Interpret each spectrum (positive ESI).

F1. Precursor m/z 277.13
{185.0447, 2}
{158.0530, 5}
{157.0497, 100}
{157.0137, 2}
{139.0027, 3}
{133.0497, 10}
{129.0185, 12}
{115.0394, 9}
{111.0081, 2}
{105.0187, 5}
Putatively Triethyl citrate (C12H20O7, [M+H]+): C(C)OC(=O)C(O)(CC(=O)OCC)CC(=O)OCC. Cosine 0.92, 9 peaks. Retention 32.9 min.
Annotated peaks: m/z 105.0187 C3H5O4+; m/z 111.0081 C5H3O3+; m/z 115.0394 C5H7O3+; m/z 129.0185 C5H5O4+; m/z 133.0497 C5H9O4+; m/z 157.0497 C7H9O4+

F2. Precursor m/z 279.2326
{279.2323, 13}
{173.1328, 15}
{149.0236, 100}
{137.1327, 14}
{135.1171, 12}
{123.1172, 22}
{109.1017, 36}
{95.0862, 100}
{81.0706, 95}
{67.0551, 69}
Lipid FA 18:3 (C18H30O2, [M+H]+), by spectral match. Belongs to fatty acid. Retention 42.2 min.
Annotated peaks: m/z 67.0551 C5H7+; m/z 81.0706 C6H9+; m/z 95.0862 C7H11+; m/z 109.1017 C8H13+; m/z 123.1172 C9H15+; m/z 137.1327 C10H17+; m/z 279.2323 C18H31O2+ (precursor)

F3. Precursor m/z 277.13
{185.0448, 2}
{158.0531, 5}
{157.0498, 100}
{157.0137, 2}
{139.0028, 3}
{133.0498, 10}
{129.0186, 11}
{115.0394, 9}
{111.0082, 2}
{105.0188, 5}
[M+H]+, C12H20O7, CCOC(=O)CC(O)(CC(=O)OCC)C(=O)OCC, Triethyl citrate [level 2]. Belongs to Organic acids and derivatives > Carboxylic acids and derivatives. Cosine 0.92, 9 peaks. Retention 31.4 min.
Annotated peaks: m/z 105.0188 C3H5O4+; m/z 111.0082 C5H3O3+; m/z 115.0394 C5H7O3+; m/z 129.0186 C5H5O4+; m/z 133.0498 C5H9O4+; m/z 157.0498 C7H9O4+

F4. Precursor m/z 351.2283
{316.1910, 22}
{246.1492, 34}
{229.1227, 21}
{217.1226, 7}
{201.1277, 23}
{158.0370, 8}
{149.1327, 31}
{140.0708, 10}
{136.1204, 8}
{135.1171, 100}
Unknown. Retention 40.8 min.

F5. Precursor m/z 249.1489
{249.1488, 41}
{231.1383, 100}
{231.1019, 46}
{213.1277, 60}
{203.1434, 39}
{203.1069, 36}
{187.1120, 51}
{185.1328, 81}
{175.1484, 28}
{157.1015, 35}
Formula C15H20O3, ion [M+H]+. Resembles parthenolide (C=C1C(=O)OC2C1CCC(C)=CCCC1(C)OC21) but not peak for peak; possibly an isomer. Retention 33.2 min.
Annotated peaks: m/z 157.1015 C12H13+; m/z 175.1484 C13H19+; m/z 185.1328 C14H17+; m/z 187.1120 C13H15O+; m/z 203.1069 C13H15O2+; m/z 203.1434 C14H19O+; m/z 213.1277 C15H17O+; m/z 231.1383 C15H19O2+; m/z 249.1488 C15H21O3+ (precursor)

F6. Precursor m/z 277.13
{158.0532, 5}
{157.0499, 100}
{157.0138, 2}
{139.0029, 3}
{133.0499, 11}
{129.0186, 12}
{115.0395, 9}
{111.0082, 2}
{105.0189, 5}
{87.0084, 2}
[M+H]+, C12H20O7, CCOC(=O)CC(O)(CC(=O)OCC)C(=O)OCC, Triethyl citrate [level 2] Stereochemistry is not determined. Compound class: Organic acids and derivatives / Carboxylic acids and derivatives. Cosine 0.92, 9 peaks. Retention 29.3 min.
Annotated peaks: m/z 87.0084 C3H3O3+; m/z 105.0189 C3H5O4+; m/z 111.0082 C5H3O3+; m/z 115.0395 C5H7O3+; m/z 129.0186 C5H5O4+; m/z 133.0499 C5H9O4+; m/z 157.0499 C7H9O4+

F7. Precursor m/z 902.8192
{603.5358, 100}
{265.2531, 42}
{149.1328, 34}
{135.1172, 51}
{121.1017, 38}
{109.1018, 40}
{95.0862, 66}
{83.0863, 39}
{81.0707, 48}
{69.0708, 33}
Lipid: TG 54:3 (C57H104O6, [M+NH4]+). Sum composition; the individual chains are not resolved. Retention 40.0 min.
Annotated peaks: m/z 69.0708 C5H9+; m/z 81.0707 C6H9+; m/z 83.0863 C6H11+; m/z 95.0862 C7H11+; m/z 109.1018 C8H13+; m/z 121.1017 C9H13+; m/z 149.1328 C11H17+; m/z 265.2531 C18H33O+; m/z 603.5358 C39H71O4+

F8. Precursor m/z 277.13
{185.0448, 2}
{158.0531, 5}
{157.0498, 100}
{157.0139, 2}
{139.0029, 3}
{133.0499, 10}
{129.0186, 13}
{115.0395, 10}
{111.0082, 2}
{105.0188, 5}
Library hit: Triethyl citrate; C12H20O7; [M+H]+; CCOC(=O)CC(O)(CC(=O)OCC)C(=O)OCC. Class: Carboxylic acids and derivatives. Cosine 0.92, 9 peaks. Retention 30.7 min.
Annotated peaks: m/z 105.0188 C3H5O4+; m/z 111.0082 C5H3O3+; m/z 115.0395 C5H7O3+; m/z 129.0186 C5H5O4+; m/z 133.0499 C5H9O4+; m/z 157.0498 C7H9O4+

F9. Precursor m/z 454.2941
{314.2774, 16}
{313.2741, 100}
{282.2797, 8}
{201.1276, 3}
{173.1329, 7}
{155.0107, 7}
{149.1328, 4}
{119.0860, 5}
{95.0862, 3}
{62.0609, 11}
Level 3: LPE 16:0 | C21H44NO7P | [M+H]+. Retention 40.5 min.
Annotated peaks: m/z 62.0609 C2H8NO+; m/z 119.0860 C9H11+; m/z 155.0107 C3H8O5P+; m/z 282.2797 C18H36NO+; m/z 313.2741 C19H37O3+

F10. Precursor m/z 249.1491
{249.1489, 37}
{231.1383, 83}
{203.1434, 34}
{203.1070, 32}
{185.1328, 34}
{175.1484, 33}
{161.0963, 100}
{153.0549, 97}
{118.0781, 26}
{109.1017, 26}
C15H20O3, [M+H]+: parthenolide or an isomer (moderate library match). O=C1OC2C(CCC(C)=CCCC3(C)OC23)C1=C The spectrum does not separate it from Damsin (C=C1C(=O)OC2C1CCC(C)C1CCC(=O)C12C). (Prenol lipids). Retention 31.6 min.
Annotated peaks: m/z 109.1017 C8H13+; m/z 161.0963 C11H13O+; m/z 175.1484 C13H19+; m/z 185.1328 C14H17+; m/z 203.1070 C13H15O2+; m/z 203.1434 C14H19O+; m/z 231.1383 C15H19O2+; m/z 249.1489 C15H21O3+ (precursor)

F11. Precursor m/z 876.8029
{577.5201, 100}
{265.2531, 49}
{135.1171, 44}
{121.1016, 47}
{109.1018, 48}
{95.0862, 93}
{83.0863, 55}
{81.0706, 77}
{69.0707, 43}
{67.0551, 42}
Level 3: TG 52:2 | C55H102O6 | [M+NH4]+. Retention 42.1 min.
Annotated peaks: m/z 67.0551 C5H7+; m/z 69.0707 C5H9+; m/z 81.0706 C6H9+; m/z 83.0863 C6H11+; m/z 95.0862 C7H11+; m/z 109.1018 C8H13+; m/z 121.1016 C9H13+; m/z 265.2531 C18H33O+; m/z 577.5201 C37H69O4+

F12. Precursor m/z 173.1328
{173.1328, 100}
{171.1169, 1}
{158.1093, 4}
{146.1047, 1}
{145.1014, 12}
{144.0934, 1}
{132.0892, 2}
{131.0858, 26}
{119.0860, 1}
No annotation. Retention 34.2 min.

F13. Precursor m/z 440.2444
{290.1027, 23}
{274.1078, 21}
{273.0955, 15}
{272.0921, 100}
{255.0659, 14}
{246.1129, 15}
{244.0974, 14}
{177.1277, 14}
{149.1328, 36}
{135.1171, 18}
No confident match or formula. Retention 40.7 min.

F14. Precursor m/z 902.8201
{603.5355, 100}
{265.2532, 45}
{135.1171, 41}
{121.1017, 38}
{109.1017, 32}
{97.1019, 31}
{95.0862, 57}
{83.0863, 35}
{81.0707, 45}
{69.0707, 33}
Level 3: TG 54:3 | C57H104O6 | [M+NH4]+. Sum composition; the individual chains are not resolved. Retention 41.1 min.
Annotated peaks: m/z 69.0707 C5H9+; m/z 81.0707 C6H9+; m/z 83.0863 C6H11+; m/z 95.0862 C7H11+; m/z 97.1019 C7H13+; m/z 109.1017 C8H13+; m/z 121.1017 C9H13+; m/z 265.2532 C18H33O+; m/z 603.5355 C39H71O4+

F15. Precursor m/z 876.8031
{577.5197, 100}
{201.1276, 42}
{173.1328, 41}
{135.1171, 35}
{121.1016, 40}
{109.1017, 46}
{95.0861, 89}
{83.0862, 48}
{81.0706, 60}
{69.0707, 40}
Lipid: TG 52:2 (C55H102O6, [M+NH4]+). Retention 42.8 min.
Annotated peaks: m/z 69.0707 C5H9+; m/z 81.0706 C6H9+; m/z 83.0862 C6H11+; m/z 95.0861 C7H11+; m/z 109.1017 C8H13+; m/z 121.1016 C9H13+; m/z 201.1276 C14H17O+; m/z 577.5197 C37H69O4+

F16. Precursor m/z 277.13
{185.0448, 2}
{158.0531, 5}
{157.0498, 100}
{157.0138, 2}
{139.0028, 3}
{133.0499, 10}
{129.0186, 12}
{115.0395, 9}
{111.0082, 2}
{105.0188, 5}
Triethyl citrate, C12H20O7, [M+H]+, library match (level 2). SMILES CCOC(=O)CC(O)(CC(=O)OCC)C(=O)OCC. Class: Organic acids and derivatives > Carboxylic acids and derivatives. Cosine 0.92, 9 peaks. Retention 32.1 min.
Annotated peaks: m/z 105.0188 C3H5O4+; m/z 111.0082 C5H3O3+; m/z 115.0395 C5H7O3+; m/z 129.0186 C5H5O4+; m/z 133.0499 C5H9O4+; m/z 157.0498 C7H9O4+

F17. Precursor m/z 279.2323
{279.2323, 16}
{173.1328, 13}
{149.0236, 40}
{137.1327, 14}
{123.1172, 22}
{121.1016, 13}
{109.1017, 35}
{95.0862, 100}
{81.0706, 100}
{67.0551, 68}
[M+H]+ of FA 18:3, C18H30O2; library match, given at the level the spectrum supports. Retention 41.9 min.
Annotated peaks: m/z 67.0551 C5H7+; m/z 81.0706 C6H9+; m/z 95.0862 C7H11+; m/z 109.1017 C8H13+; m/z 121.1016 C9H13+; m/z 123.1172 C9H15+; m/z 137.1327 C10H17+; m/z 279.2323 C18H31O2+ (precursor)

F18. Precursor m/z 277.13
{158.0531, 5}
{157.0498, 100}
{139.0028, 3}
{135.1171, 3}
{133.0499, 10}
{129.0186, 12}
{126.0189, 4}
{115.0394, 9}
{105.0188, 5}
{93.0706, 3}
Level 2: Triethyl citrate | C12H20O7 | [M+H]+ | CCOC(=O)CC(O)(CC(=O)OCC)C(=O)OCC. (Organic acids and derivatives / Carboxylic acids and derivatives). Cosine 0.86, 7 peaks. Retention 39.4 min.
Annotated peaks: m/z 105.0188 C3H5O4+; m/z 115.0394 C5H7O3+; m/z 129.0186 C5H5O4+; m/z 133.0499 C5H9O4+; m/z 157.0498 C7H9O4+

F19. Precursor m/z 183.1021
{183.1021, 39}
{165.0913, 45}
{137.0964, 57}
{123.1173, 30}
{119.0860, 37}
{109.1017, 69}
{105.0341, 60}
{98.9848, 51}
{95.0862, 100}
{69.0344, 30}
No annotation. Retention 31.2 min.

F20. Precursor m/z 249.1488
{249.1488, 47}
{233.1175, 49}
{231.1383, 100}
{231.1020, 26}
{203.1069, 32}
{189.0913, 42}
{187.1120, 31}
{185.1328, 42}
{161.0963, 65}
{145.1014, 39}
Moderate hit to parthenolide, C=C1C(=O)OC2C1CCC(C)=CCCC1(C)OC21; C15H20O3 as [M+H]+. The formula is firmer than the structure. Could also be Damsin (C=C1C(=O)OC2C1CCC(C)C1CCC(=O)C12C). Class: Lipids and lipid-like molecules / Prenol lipids. Retention 34.3 min.
Annotated peaks: m/z 145.1014 C11H13+; m/z 161.0963 C11H13O+; m/z 185.1328 C14H17+; m/z 189.0913 C12H13O2+; m/z 203.1069 C13H15O2+; m/z 231.1383 C15H19O2+; m/z 249.1488 C15H21O3+ (precursor)

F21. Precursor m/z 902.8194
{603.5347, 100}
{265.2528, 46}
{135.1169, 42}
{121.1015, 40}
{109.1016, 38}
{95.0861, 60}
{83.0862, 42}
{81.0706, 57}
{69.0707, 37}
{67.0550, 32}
triacylglycerol; TG 54:3; C57H104O6; [M+NH4]+. Retention 42.9 min.
Annotated peaks: m/z 67.0550 C5H7+; m/z 69.0707 C5H9+; m/z 81.0706 C6H9+; m/z 83.0862 C6H11+; m/z 95.0861 C7H11+; m/z 109.1016 C8H13+; m/z 121.1015 C9H13+; m/z 265.2528 C18H33O+; m/z 603.5347 C39H71O4+

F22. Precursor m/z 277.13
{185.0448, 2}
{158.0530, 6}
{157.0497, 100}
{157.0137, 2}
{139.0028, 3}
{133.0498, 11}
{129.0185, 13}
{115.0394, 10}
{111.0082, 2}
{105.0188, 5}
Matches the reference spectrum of Triethyl citrate. Formula C12H20O7, ion [M+H]+, structure CCOC(=O)CC(O)(CC(=O)OCC)C(=O)OCC. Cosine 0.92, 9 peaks. Retention 31.1 min.
Annotated peaks: m/z 105.0188 C3H5O4+; m/z 111.0082 C5H3O3+; m/z 115.0394 C5H7O3+; m/z 129.0185 C5H5O4+; m/z 133.0498 C5H9O4+; m/z 157.0497 C7H9O4+

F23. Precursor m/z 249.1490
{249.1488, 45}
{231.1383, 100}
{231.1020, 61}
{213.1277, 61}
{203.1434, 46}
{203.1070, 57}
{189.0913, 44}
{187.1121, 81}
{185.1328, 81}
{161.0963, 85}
C15H20O3, [M+H]+: parthenolide or an isomer (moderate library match). C=C1C(=O)OC2C1CCC(C)=CCCC1(C)OC21 Could also be Damsin (C=C1C(=O)OC2C1CCC(C)C1CCC(=O)C12C). (Lipids and lipid-like molecules > Prenol lipids). Retention 33.6 min.
Annotated peaks: m/z 161.0963 C11H13O+; m/z 185.1328 C14H17+; m/z 187.1121 C13H15O+; m/z 189.0913 C12H13O2+; m/z 203.1070 C13H15O2+; m/z 203.1434 C14H19O+; m/z 213.1277 C15H17O+; m/z 231.1383 C15H19O2+; m/z 249.1488 C15H21O3+ (precursor)

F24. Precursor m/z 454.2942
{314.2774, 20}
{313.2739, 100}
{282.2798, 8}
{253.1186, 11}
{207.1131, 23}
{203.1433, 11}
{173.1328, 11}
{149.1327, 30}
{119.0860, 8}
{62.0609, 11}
[M+H]+ of LPE 16:0, C21H44NO7P (rule-based lipid annotation). Retention 40.9 min.
Annotated peaks: m/z 62.0609 C2H8NO+; m/z 119.0860 C9H11+; m/z 149.1327 C11H17+; m/z 203.1433 C14H19O+; m/z 282.2798 C18H36NO+; m/z 313.2739 C19H37O3+

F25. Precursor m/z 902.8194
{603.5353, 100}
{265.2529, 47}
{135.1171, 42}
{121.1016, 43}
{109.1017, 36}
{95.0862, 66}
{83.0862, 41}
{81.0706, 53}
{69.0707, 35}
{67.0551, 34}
triacylglycerol; TG 54:3; C57H104O6; [M+NH4]+. Retention 42.1 min.
Annotated peaks: m/z 67.0551 C5H7+; m/z 69.0707 C5H9+; m/z 81.0706 C6H9+; m/z 83.0862 C6H11+; m/z 95.0862 C7H11+; m/z 109.1017 C8H13+; m/z 121.1016 C9H13+; m/z 265.2529 C18H33O+; m/z 603.5353 C39H71O4+

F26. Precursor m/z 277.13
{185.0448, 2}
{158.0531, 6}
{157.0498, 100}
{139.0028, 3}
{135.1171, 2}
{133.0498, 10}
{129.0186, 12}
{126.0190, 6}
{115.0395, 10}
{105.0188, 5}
Putatively Triethyl citrate (C12H20O7, [M+H]+): CCOC(=O)CC(O)(CC(=O)OCC)C(=O)OCC. Compound class: Organic acids and derivatives > Carboxylic acids and derivatives. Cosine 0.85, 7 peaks. Retention 38.3 min.
Annotated peaks: m/z 105.0188 C3H5O4+; m/z 115.0395 C5H7O3+; m/z 129.0186 C5H5O4+; m/z 133.0498 C5H9O4+; m/z 157.0498 C7H9O4+

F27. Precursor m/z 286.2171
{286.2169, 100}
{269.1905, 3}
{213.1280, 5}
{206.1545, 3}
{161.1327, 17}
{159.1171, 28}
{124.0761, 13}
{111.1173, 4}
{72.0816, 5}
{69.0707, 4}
Unassigned. Retention 42.1 min.

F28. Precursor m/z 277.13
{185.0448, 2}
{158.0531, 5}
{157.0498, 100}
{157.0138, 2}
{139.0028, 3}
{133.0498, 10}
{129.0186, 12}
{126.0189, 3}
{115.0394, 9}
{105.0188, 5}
Triethyl citrate, C12H20O7, [M+H]+, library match (level 2). SMILES CCOC(=O)CC(O)(CC(=O)OCC)C(=O)OCC. Belongs to Organic acids and derivatives / Carboxylic acids and derivatives. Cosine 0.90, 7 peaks. Retention 33.9 min.
Annotated peaks: m/z 105.0188 C3H5O4+; m/z 115.0394 C5H7O3+; m/z 129.0186 C5H5O4+; m/z 133.0498 C5H9O4+; m/z 157.0498 C7H9O4+

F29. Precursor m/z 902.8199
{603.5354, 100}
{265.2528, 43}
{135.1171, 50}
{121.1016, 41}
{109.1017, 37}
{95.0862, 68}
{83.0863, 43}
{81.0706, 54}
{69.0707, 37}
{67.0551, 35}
Level 3: TG 54:3 | C57H104O6 | [M+NH4]+. Sum composition; the individual chains are not resolved. Retention 40.7 min.
Annotated peaks: m/z 67.0551 C5H7+; m/z 69.0707 C5H9+; m/z 81.0706 C6H9+; m/z 83.0863 C6H11+; m/z 95.0862 C7H11+; m/z 109.1017 C8H13+; m/z 121.1016 C9H13+; m/z 265.2528 C18H33O+; m/z 603.5354 C39H71O4+

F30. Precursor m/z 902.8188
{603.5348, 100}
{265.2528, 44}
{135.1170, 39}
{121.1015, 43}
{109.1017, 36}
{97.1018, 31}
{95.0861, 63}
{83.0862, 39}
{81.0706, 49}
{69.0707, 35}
Lipid: TG 54:3 (C57H104O6, [M+NH4]+). Only the total of carbons and double bonds is known. Retention 41.8 min.
Annotated peaks: m/z 69.0707 C5H9+; m/z 81.0706 C6H9+; m/z 83.0862 C6H11+; m/z 95.0861 C7H11+; m/z 97.1018 C7H13+; m/z 109.1017 C8H13+; m/z 121.1015 C9H13+; m/z 265.2528 C18H33O+; m/z 603.5348 C39H71O4+

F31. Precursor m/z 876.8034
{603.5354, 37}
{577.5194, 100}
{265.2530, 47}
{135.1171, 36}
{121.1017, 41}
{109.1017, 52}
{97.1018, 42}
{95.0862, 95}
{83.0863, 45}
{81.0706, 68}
[M+NH4]+ of TG 52:2, C55H102O6 (rule-based lipid annotation). Only the total of carbons and double bonds is known. Retention 42.4 min.
Annotated peaks: m/z 81.0706 C6H9+; m/z 83.0863 C6H11+; m/z 95.0862 C7H11+; m/z 97.1018 C7H13+; m/z 109.1017 C8H13+; m/z 121.1017 C9H13+; m/z 265.2530 C18H33O+; m/z 577.5194 C37H69O4+; m/z 603.5354 C39H71O4+

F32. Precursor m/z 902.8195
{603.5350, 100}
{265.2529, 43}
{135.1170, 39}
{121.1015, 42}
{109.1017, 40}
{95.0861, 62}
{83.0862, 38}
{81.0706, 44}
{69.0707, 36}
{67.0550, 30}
Lipid: TG 54:3 (C57H104O6, [M+NH4]+). Retention 42.5 min.
Annotated peaks: m/z 67.0550 C5H7+; m/z 69.0707 C5H9+; m/z 81.0706 C6H9+; m/z 83.0862 C6H11+; m/z 95.0861 C7H11+; m/z 109.1017 C8H13+; m/z 121.1015 C9H13+; m/z 265.2529 C18H33O+; m/z 603.5350 C39H71O4+

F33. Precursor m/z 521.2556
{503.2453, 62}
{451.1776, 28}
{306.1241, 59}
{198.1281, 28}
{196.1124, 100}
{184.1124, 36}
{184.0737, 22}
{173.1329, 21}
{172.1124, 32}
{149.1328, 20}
[M+H]+ of C32H32N4O3; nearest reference CC1C(C)(C)N2c3ccccc3C3(O)CC4C(=O)N5C=CC(C)(C)c6[nH]c7ccccc7c6C=C5C(=O)N4C123, or a close isomer. Retention 37.6 min.
Annotated peaks: m/z 172.1124 C12H14N+; m/z 184.1124 C13H14N+; m/z 196.1124 C14H14N+; m/z 198.1281 C14H16N+; m/z 306.1241 C18H16N3O2+; m/z 451.1776 C27H23N4O3+; m/z 503.2453 C32H31N4O2+

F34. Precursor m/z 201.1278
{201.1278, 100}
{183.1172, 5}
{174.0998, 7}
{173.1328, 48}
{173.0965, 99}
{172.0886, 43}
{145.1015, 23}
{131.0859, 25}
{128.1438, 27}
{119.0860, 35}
Unassigned. Retention 42.2 min.

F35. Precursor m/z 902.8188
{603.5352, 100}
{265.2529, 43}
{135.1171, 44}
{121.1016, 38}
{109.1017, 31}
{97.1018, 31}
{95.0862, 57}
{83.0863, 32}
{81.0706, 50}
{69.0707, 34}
[M+NH4]+ of TG 54:3, C57H104O6 (rule-based lipid annotation). Retention 41.4 min.
Annotated peaks: m/z 69.0707 C5H9+; m/z 81.0706 C6H9+; m/z 83.0863 C6H11+; m/z 95.0862 C7H11+; m/z 97.1018 C7H13+; m/z 109.1017 C8H13+; m/z 121.1016 C9H13+; m/z 265.2529 C18H33O+; m/z 603.5352 C39H71O4+

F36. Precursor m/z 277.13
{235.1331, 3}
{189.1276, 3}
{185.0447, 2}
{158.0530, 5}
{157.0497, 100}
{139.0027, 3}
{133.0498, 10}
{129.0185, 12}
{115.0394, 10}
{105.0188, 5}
Triethyl citrate, C12H20O7, [M+H]+, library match (level 2). SMILES CCOC(=O)CC(O)(CC(=O)OCC)C(=O)OCC. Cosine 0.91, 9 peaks. Retention 33.2 min.
Annotated peaks: m/z 105.0188 C3H5O4+; m/z 115.0394 C5H7O3+; m/z 129.0185 C5H5O4+; m/z 133.0498 C5H9O4+; m/z 157.0497 C7H9O4+

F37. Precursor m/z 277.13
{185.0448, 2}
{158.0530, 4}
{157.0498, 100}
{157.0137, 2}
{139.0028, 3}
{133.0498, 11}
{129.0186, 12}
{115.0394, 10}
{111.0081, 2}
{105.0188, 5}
Triethyl citrate, C12H20O7, [M+H]+, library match (level 2). SMILES CCOC(=O)CC(O)(CC(=O)OCC)C(=O)OCC. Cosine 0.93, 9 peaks. Retention 29.6 min.
Annotated peaks: m/z 105.0188 C3H5O4+; m/z 111.0081 C5H3O3+; m/z 115.0394 C5H7O3+; m/z 129.0186 C5H5O4+; m/z 133.0498 C5H9O4+; m/z 157.0498 C7H9O4+

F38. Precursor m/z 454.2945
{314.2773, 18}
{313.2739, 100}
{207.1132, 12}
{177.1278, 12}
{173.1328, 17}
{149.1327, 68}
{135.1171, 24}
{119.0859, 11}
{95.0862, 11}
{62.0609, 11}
Lipid: LPE 16:0 (C21H44NO7P, [M+H]+). Retention 41.2 min.
Annotated peaks: m/z 62.0609 C2H8NO+; m/z 95.0862 C7H11+; m/z 119.0859 C9H11+; m/z 149.1327 C11H17+; m/z 177.1278 C12H17O+; m/z 313.2739 C19H37O3+

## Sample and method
Source: Aspergillus aculeatus
Acquired on: Q Exactive
Study: FAC-MS A terreus
Tags: FAC-MS
